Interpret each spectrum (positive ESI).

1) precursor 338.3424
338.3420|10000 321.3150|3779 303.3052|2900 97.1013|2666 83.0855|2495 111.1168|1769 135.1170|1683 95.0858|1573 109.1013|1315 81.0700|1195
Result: Lipid FA 22:1 amide (C22H43NO, [M+H]+), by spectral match.
Peak formulas, by exact mass: 81.0700: C6H9+; 83.0855: C6H11+; 95.0858: C7H11+; 97.1013: C7H13+; 109.1013: C8H13+; 111.1168: C8H15+; 135.1170: C10H15+; 303.3052: C22H39+; 321.3150: C22H41O+; 338.3420: precursor

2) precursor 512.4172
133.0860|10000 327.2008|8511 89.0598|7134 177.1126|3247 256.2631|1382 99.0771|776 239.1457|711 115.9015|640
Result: Likely formula C26H54O8 ([M+NH4]+, ion C26H58NO8+). Likely class: Organooxygen compounds. Confidence 0.95.
Peak formulas, by exact mass: 89.0598: C4H9O2+; 133.0860: C6H13O3+; 177.1126: C8H17O4+; 256.2631: C16H34NO+; 327.2008: C14H31O8+
Candidates for C26H54O8 [M+NH4]+, with the chance of each: Dodecylheptaglycol, CCCCCCCCCCCCOCCOCCOCCOCCOCCOCCOCCO, p=0.30; CCCCCCCCCCC(C)OCCOCCOCCOCCOCCOCCOCCO (in silico), p=0.05; none of these, p=0.65

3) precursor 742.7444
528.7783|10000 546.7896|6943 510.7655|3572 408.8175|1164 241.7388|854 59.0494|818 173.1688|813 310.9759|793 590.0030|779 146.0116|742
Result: Unknown.

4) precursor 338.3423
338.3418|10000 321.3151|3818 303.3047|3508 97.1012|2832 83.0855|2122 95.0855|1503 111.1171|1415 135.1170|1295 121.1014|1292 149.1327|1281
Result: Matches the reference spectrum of FA 22:1 amide: C22H43NO, ion [M+H]+. The chain is known only by its carbons and double bonds.
Peak formulas, by exact mass: 83.0855: C6H11+; 95.0855: C7H11+; 97.1012: C7H13+; 111.1171: C8H15+; 121.1014: C9H13+; 135.1170: C10H15+; 149.1327: C11H17+; 303.3047: C22H39+; 321.3151: C22H41O+; 338.3418: precursor

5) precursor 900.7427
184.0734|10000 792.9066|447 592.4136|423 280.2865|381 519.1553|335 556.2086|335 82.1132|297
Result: Fragments are those of a phosphatidylcholine. Mass fits PC 44:1, C52H102NO8P, as [M+H]+. Only the total of carbons and double bonds is known.
Peak formulas, by exact mass: 184.0734: C5H15NO4P+

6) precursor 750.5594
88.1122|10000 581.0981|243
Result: Unknown.

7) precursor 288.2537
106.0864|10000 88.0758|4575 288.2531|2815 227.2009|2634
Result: [M+H]+ of C16H33NO3: Lauryl diethanolamide, CCCCCCCCCCCC(=O)N(CCO)CCO, or an isomer much like it. Likely class: Fatty Acyls. Confidence 0.99.
Peak formulas, by exact mass: 88.0758: C4H10NO+; 106.0864: C4H12NO2+; 227.2009: C14H27O2+; 288.2531: precursor
Candidates for C16H33NO3 [M+H]+, with the chance of each: Lauryl diethanolamide, CCCCCCCCCCCC(=O)N(CCO)CCO, p=0.16; none of these, p=0.84

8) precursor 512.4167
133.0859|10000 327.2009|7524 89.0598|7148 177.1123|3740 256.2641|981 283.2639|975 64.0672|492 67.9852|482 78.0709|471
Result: Likely formula C26H54O8 ([M+NH4]+, ion C26H58NO8+). Likely class: Organooxygen compounds. Confidence 0.95.
Peak formulas, by exact mass: 89.0598: C4H9O2+; 133.0859: C6H13O3+; 177.1123: C8H17O4+; 256.2641: C16H34NO+; 327.2009: C14H31O8+
Candidates for C26H54O8 [M+NH4]+, with the chance of each: Dodecylheptaglycol, CCCCCCCCCCCCOCCOCCOCCOCCOCCOCCOCCO, p=0.30; CCCCCCCCCCC(C)OCCOCCOCCOCCOCCOCCOCCO (in silico), p=0.05; none of these, p=0.65

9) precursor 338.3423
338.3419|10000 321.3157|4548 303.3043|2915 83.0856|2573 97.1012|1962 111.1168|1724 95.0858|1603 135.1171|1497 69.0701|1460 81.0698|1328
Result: [M+H]+ of FA 22:1 amide, C22H43NO; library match, given at the level the spectrum supports. The chain is known only by its carbons and double bonds.
Peak formulas, by exact mass: 69.0701: C5H9+; 81.0698: C6H9+; 83.0856: C6H11+; 95.0858: C7H11+; 97.1012: C7H13+; 111.1168: C8H15+; 135.1171: C10H15+; 303.3043: C22H39+; 321.3157: C22H41O+; 338.3419: precursor

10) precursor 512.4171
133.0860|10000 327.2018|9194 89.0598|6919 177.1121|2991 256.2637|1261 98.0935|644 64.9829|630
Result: Likely formula C26H54O8 ([M+NH4]+, ion C26H58NO8+). Likely class: Organooxygen compounds. Confidence 0.95.
Peak formulas, by exact mass: 89.0598: C4H9O2+; 133.0860: C6H13O3+; 177.1121: C8H17O4+; 256.2637: C16H34NO+; 327.2018: C14H31O8+
Candidates for C26H54O8 [M+NH4]+, with the chance of each: Dodecylheptaglycol, CCCCCCCCCCCCOCCOCCOCCOCCOCCOCCOCCO, p=0.30; CCCCCCCCCCC(C)OCCOCCOCCOCCOCCOCCOCCO (in silico), p=0.05; none of these, p=0.65

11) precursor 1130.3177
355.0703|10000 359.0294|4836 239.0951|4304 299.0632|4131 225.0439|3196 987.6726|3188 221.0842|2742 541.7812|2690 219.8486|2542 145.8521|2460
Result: Not annotated.

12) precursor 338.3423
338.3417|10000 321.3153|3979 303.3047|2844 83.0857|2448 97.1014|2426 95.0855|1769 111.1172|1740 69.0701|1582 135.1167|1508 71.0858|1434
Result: C22H43NO, seen as [M+H]+: FA 22:1 amide. The chain is known only by its carbons and double bonds.
Peak formulas, by exact mass: 69.0701: C5H9+; 71.0858: C5H11+; 83.0857: C6H11+; 95.0855: C7H11+; 97.1014: C7H13+; 111.1172: C8H15+; 135.1167: C10H15+; 303.3047: C22H39+; 321.3153: C22H41O+; 338.3417: precursor

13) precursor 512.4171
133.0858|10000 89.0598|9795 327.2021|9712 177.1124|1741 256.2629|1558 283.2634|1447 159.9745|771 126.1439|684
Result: Likely formula C26H54O8 ([M+NH4]+, ion C26H58NO8+). Confidence 0.95.
Peak formulas, by exact mass: 89.0598: C4H9O2+; 133.0858: C6H13O3+; 177.1124: C8H17O4+; 256.2629: C16H34NO+; 327.2021: C14H31O8+
Candidates for C26H54O8 [M+NH4]+, with the chance of each: Dodecylheptaglycol, CCCCCCCCCCCCOCCOCCOCCOCCOCCOCCOCCO, p=0.30; CCCCCCCCCCC(C)OCCOCCOCCOCCOCCOCCOCCO (in silico), p=0.05; none of these, p=0.65

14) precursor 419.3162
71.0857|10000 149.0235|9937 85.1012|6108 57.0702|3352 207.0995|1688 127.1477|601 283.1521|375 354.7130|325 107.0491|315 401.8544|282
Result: Precursor ion composition C26H43O4+; no structure assigned.
Peak formulas, by exact mass: 57.0702: C4H9+; 71.0857: C5H11+; 85.1012: C6H13+; 127.1477: C9H19+; 149.0235: C8H5O3+

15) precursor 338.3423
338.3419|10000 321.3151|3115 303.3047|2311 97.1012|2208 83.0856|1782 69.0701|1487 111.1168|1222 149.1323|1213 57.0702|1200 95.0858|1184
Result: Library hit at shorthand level: FA 22:1 amide | C22H43NO | [M+H]+. The chain is known only by its carbons and double bonds.
Peak formulas, by exact mass: 57.0702: C4H9+; 69.0701: C5H9+; 83.0856: C6H11+; 95.0858: C7H11+; 97.1012: C7H13+; 111.1168: C8H15+; 149.1323: C11H17+; 303.3047: C22H39+; 321.3151: C22H41O+; 338.3419: precursor

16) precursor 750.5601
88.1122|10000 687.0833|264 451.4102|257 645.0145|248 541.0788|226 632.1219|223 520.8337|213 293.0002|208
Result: No annotation.

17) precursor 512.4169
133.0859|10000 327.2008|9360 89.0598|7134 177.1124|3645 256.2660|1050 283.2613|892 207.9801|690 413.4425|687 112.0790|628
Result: Likely formula C26H54O8 ([M+NH4]+, ion C26H58NO8+). Confidence 0.95.
Peak formulas, by exact mass: 89.0598: C4H9O2+; 133.0859: C6H13O3+; 177.1124: C8H17O4+; 327.2008: C14H31O8+
Candidates for C26H54O8 [M+NH4]+, with the chance of each: Dodecylheptaglycol, CCCCCCCCCCCCOCCOCCOCCOCCOCCOCCOCCO, p=0.30; CCCCCCCCCCC(C)OCCOCCOCCOCCOCCOCCOCCO (in silico), p=0.05; none of these, p=0.65

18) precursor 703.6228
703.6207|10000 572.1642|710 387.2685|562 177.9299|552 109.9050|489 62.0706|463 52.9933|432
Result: No confident match or formula.

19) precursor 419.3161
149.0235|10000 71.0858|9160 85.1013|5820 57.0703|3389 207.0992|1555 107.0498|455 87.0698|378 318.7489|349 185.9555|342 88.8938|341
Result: Best formula C26H42O4 as [M+H]+; not identified further.
Peak formulas, by exact mass: 57.0703: C4H9+; 71.0858: C5H11+; 85.1013: C6H13+; 107.0498: C7H7O+; 149.0235: C8H5O3+

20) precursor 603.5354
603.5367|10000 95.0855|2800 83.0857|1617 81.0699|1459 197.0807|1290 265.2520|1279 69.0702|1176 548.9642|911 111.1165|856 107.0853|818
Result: The ion is C39H71O4+. Confidence 0.99.
Peak formulas, by exact mass: 69.0702: C5H9+; 81.0699: C6H9+; 83.0857: C6H11+; 95.0855: C7H11+; 107.0853: C8H11+; 111.1165: C8H15+; 197.0807: C10H13O4+; 265.2520: C18H33O+; 603.5367: precursor

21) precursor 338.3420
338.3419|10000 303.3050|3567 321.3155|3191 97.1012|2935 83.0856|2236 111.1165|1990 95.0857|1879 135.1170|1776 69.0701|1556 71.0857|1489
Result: C22H43NO, seen as [M+H]+: FA 22:1 amide. Double-bond position and branching are not determined.
Peak formulas, by exact mass: 69.0701: C5H9+; 71.0857: C5H11+; 83.0856: C6H11+; 95.0857: C7H11+; 97.1012: C7H13+; 111.1165: C8H15+; 135.1170: C10H15+; 303.3050: C22H39+; 321.3155: C22H41O+; 338.3419: precursor

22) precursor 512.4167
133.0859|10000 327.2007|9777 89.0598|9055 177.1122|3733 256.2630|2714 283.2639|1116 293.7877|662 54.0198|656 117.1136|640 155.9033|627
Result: The ion is C26H58NO8+. Confidence 0.99.
Peak formulas, by exact mass: 89.0598: C4H9O2+; 133.0859: C6H13O3+; 177.1122: C8H17O4+; 256.2630: C16H34NO+; 327.2007: C14H31O8+

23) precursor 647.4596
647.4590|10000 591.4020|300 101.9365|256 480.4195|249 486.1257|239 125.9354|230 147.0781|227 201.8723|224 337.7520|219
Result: Not annotated.

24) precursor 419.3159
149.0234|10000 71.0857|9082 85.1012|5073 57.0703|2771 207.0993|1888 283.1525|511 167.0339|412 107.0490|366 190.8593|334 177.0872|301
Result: Best formula C26H42O4 as [M+H]+; not identified further.
Peak formulas, by exact mass: 57.0703: C4H9+; 71.0857: C5H11+; 85.1012: C6H13+; 149.0234: C8H5O3+; 167.0339: C8H7O4+

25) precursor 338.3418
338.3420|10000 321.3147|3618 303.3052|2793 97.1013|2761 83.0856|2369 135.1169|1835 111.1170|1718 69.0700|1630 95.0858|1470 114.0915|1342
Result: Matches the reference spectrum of FA 22:1 amide: C22H43NO, ion [M+H]+.
Peak formulas, by exact mass: 69.0700: C5H9+; 83.0856: C6H11+; 95.0858: C7H11+; 97.1013: C7H13+; 111.1170: C8H15+; 114.0915: C6H12NO+; 135.1169: C10H15+; 303.3052: C22H39+; 321.3147: C22H41O+; 338.3420: precursor

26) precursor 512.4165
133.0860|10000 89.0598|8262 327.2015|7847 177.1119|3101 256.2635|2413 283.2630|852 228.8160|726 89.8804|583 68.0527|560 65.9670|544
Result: The ion is C26H58NO8+. Confidence 0.99.
Peak formulas, by exact mass: 89.0598: C4H9O2+; 133.0860: C6H13O3+; 177.1119: C8H17O4+; 256.2635: C16H34NO+; 327.2015: C14H31O8+

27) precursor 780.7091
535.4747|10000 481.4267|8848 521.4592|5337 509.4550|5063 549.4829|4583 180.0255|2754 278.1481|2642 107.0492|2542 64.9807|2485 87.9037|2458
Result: Lipid: TG 45:1 (C48H90O6, [M+NH4]+). Sum composition; the individual chains are not resolved.
Peak formulas, by exact mass: 107.0492: C7H7O+; 481.4267: C30H57O4+; 509.4550: C32H61O4+; 521.4592: C33H61O4+; 535.4747: C34H63O4+

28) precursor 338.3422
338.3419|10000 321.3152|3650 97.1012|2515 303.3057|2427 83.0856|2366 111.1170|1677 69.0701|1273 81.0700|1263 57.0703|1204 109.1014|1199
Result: FA 22:1 amide, C22H43NO, [M+H]+ (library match). The chain is known only by its carbons and double bonds.
Peak formulas, by exact mass: 57.0703: C4H9+; 69.0701: C5H9+; 81.0700: C6H9+; 83.0856: C6H11+; 97.1012: C7H13+; 109.1014: C8H13+; 111.1170: C8H15+; 303.3057: C22H39+; 321.3152: C22H41O+; 338.3419: precursor

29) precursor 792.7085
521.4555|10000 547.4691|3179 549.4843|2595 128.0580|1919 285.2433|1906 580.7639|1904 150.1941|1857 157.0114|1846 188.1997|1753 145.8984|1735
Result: Lipid: TG 46:2 (C49H90O6, [M+NH4]+). Sum composition; the individual chains are not resolved.
Peak formulas, by exact mass: 285.2433: C17H33O3+; 521.4555: C33H61O4+

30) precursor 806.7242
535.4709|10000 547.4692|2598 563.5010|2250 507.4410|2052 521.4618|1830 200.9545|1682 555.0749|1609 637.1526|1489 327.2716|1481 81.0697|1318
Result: Level 3: TG 47:2 | C50H92O6 | [M+NH4]+.
Peak formulas, by exact mass: 81.0697: C6H9+; 507.4410: C32H59O4+; 535.4709: C34H63O4+

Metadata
Organism or sample type: Homo sapiens
Acquired on: Thermo Q Exactive Orbitrap
This injection: material: prostate cancer cells; extract: butanol-methanol 1:1; genotype: THEM6 knockout 2 (CRISPR); strain: 22Rv1; chromatography: Reversed phase; Acquity CSH C18 (100 x 2.1mm, 1.7um); condition: 22rv1_T6_KO2
Title: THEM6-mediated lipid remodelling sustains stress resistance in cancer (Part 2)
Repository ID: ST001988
